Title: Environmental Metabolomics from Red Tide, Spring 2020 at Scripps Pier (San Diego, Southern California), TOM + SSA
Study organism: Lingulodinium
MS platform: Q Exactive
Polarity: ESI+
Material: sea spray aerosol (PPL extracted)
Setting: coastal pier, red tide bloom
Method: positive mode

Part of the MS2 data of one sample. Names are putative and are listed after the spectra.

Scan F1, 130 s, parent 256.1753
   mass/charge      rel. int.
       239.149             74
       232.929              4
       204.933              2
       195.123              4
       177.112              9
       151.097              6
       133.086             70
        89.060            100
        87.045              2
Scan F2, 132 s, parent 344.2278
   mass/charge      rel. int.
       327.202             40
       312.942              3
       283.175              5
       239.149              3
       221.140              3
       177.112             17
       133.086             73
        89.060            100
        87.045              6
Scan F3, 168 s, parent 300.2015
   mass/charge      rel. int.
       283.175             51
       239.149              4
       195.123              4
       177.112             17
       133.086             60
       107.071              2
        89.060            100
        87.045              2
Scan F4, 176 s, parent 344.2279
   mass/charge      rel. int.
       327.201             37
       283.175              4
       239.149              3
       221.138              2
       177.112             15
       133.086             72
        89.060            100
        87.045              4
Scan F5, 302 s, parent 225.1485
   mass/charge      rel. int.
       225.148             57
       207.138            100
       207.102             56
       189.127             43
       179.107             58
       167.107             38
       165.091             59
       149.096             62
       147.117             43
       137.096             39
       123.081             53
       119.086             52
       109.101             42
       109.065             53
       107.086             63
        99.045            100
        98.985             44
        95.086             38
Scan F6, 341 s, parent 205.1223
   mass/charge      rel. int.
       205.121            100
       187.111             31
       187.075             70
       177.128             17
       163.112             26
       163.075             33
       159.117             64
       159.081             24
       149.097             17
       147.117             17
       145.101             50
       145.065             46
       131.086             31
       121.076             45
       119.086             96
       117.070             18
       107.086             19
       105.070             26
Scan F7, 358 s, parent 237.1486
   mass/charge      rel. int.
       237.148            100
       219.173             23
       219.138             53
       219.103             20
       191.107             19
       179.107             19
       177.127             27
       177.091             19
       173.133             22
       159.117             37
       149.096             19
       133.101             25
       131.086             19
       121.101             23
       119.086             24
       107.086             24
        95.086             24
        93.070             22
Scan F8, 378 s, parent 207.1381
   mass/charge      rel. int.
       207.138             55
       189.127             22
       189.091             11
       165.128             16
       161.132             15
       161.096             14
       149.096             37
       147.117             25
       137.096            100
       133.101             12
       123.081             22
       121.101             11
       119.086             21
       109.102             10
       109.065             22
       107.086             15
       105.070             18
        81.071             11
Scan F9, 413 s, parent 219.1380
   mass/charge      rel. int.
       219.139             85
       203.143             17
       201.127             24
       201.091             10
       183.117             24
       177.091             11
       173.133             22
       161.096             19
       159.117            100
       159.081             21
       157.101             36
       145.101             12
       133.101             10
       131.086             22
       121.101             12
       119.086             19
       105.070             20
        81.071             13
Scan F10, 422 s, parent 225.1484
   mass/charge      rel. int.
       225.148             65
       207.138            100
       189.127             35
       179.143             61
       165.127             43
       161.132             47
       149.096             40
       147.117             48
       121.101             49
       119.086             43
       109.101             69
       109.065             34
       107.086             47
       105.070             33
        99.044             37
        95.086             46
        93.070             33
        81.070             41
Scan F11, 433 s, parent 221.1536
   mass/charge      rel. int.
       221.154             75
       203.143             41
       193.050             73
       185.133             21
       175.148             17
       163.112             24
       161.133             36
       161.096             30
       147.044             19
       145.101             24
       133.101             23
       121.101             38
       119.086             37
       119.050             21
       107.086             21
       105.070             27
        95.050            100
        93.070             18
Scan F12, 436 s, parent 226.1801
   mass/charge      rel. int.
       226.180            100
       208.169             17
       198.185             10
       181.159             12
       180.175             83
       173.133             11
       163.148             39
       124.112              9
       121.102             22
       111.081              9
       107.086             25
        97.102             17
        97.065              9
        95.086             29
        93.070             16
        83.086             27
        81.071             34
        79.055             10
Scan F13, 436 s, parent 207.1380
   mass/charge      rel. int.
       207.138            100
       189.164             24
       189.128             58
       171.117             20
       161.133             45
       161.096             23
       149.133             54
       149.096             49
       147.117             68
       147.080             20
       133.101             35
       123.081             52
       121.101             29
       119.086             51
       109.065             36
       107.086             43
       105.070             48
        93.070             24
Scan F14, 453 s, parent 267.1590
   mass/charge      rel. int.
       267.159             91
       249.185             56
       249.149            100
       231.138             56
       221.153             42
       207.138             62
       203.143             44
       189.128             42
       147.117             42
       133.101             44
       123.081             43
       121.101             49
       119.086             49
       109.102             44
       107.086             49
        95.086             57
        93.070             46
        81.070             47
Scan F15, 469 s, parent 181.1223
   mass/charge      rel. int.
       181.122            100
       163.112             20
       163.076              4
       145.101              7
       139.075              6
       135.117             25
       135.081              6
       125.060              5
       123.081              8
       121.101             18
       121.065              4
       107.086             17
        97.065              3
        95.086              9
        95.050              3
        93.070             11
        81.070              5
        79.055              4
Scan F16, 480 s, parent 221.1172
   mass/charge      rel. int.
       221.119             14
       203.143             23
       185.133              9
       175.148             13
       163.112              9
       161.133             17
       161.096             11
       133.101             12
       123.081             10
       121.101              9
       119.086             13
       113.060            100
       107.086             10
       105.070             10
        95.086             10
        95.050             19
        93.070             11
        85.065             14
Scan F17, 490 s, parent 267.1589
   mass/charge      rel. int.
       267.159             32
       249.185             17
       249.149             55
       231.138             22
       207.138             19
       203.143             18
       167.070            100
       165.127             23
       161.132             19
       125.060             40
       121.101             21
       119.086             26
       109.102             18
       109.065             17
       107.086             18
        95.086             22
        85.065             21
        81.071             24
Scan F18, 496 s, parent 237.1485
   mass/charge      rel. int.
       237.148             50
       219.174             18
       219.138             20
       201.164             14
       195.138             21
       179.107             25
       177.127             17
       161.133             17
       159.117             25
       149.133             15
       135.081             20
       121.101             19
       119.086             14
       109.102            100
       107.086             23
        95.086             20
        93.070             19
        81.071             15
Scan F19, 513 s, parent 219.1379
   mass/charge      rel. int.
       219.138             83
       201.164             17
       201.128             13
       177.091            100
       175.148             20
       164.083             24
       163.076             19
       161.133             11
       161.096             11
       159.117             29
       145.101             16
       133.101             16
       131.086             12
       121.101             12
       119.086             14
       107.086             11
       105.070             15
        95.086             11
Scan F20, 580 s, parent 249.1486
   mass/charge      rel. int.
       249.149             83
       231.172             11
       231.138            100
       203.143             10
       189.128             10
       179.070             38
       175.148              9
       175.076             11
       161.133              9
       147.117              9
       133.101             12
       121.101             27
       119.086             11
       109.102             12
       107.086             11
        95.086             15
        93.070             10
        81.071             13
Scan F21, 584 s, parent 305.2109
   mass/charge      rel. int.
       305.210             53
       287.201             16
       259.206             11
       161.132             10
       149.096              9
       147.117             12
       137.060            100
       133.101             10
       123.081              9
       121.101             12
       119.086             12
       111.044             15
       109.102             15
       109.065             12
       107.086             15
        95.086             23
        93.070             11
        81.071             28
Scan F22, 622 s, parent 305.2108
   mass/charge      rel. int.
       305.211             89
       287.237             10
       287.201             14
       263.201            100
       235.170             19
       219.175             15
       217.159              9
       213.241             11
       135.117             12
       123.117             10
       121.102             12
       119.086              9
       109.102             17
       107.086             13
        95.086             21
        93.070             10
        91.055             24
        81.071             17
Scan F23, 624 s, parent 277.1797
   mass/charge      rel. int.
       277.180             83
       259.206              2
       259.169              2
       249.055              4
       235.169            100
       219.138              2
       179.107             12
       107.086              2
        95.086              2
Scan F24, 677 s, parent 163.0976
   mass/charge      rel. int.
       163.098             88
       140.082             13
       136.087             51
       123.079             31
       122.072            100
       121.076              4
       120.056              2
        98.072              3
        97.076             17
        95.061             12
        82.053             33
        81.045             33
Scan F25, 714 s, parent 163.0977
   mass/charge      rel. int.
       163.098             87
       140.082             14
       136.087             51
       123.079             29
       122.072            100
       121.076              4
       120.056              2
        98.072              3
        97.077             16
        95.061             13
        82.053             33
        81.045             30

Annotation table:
F1 (256.1753): C10H22O6, seen as [M+NH4]+; assigned to pentaethylene glycol, OCCOCCOCCOCCOCCO. Class: Organooxygen compounds.
Structure candidates for C10H22O6 [M+NH4]+, most likely first: 0.91 pentaethylene glycol, OCCOCCOCCOCCOCCO | 0.09 none of these
F2 (344.2278): C14H30O8, seen as [M+NH4]+; assigned to heptaethylene glycol, OCCOCCOCCOCCOCCOCCOCCO. Class: Organooxygen compounds.
Structure candidates for C14H30O8 [M+NH4]+, most likely first: 0.96 heptaethylene glycol, OCCOCCOCCOCCOCCOCCOCCO | 0.04 none of these
F3 (300.2015): C12H26O7, seen as [M+NH4]+; assigned to Hexaethylene glycol, OCCOCCOCCOCCOCCOCCO. Class: Organooxygen compounds.
Structure candidates for C12H26O7 [M+NH4]+, most likely first: 0.95 Hexaethylene glycol, OCCOCCOCCOCCOCCOCCO | 0.05 none of these
F4 (344.2279): C14H30O8, seen as [M+NH4]+; assigned to heptaethylene glycol, OCCOCCOCCOCCOCCOCCOCCO. Class: Organooxygen compounds.
Structure candidates for C14H30O8 [M+NH4]+, most likely first: 0.96 heptaethylene glycol, OCCOCCOCCOCCOCCOCCOCCO | 0.04 none of these
F5 (225.1485): Likely formula C13H20O3 ([M+H]+, ion C13H21O3+).
F6 (205.1223): Composition C13H17O2+; not identified further.
F7 (237.1486): Main product ions: 219.138 C14H19O2+, 159.117 C12H15+. Likely formula C14H20O3 ([M+H]+, ion C14H21O3+).
F8 (207.1381): Composition C13H19O2+; not identified further.
F9 (219.1380): Fragment formulas: 201.127 C14H17O+, 183.117 C14H15+, 173.133 C13H17+, 159.117 C12H15+, 157.101 C12H13+, 131.086 C10H11+. Composition C14H19O2+; not identified further. May be an in-source fragment.
F10 (225.1484): Likely formula C13H20O3 ([M+H]+, ion C13H21O3+).
F11 (221.1536): Composition C14H21O2+; not identified further.
F12 (226.1801): Level 3: related to the [M+H-H2O]+ ion of Brassylic acid, O=C(O)CCCCCCCCCCCC(=O)O, with +HN -O (-0.9840 Da). Ion formula C13H24NO2+. The link is tentative.
F13 (207.1380): Fragment formulas: 189.128 C13H17O+, 147.117 C11H15+. Composition C13H19O2+; not identified further.
F14 (267.1590): Composition C15H23O4+; not identified further.
F15 (181.1223): [M+H]+ of C11H16O2. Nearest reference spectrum Dihydroactinidiolide, CC1(C)CCCC2(C)OC(=O)C=C12; the fit is partial, so an isomer is as likely. Compound class: Benzofurans.
F16 (221.1172): Composition C13H17O3+; not identified further.
F17 (267.1589): Peaks explained: 249.149 C15H21O3+, 167.070 C9H11O3+, 125.060 C7H9O2+. Composition C15H23O4+; not identified further.
F18 (237.1485): Composition C14H21O3+; not identified further.
F19 (219.1379): Composition C14H19O2+; not identified further.
Structure candidates for C14H18O2 [M+H]+, most likely first: 0.12 2,2,7,7-tetramethyl-3,6-dihydrofuro[3,2-g][1]benzofuran, CC1(C)Cc2ccc3c(c2O1)OC(C)(C)C3 | 0.05 3,8-dimethyl-2,3,4,7,8,9-hexahydropyrano[2,3-g]chromene, CC1COc2cc3c(cc2C1)OCC(C)C3 | 0.04 2,2-dimethyl-7-(2-methylprop-2-enoxy)-3H-1-benzofuran, C=C(C)COc1cccc2c1OC(C)(C)C2 | 0.79 none of these
F20 (249.1486): Composition C15H21O3+; not identified further.
F21 (305.2109): Assigned ions: 287.201 C19H27O2+, 137.060 C8H9O2+, 95.086 C7H11+, 81.071 C6H9+. Composition C19H29O3+; not identified further.
F22 (305.2108): Fragments: 263.201 C17H27O2+, 95.086 C7H11+, 91.055 C7H7+. Composition C19H29O3+; not identified further.
F23 (277.1797): Composition C17H25O3+; not identified further.
F24 (163.0976): Composition C8H11N4+; not identified further.
F25 (163.0977): Composition C8H11N4+; not identified further.
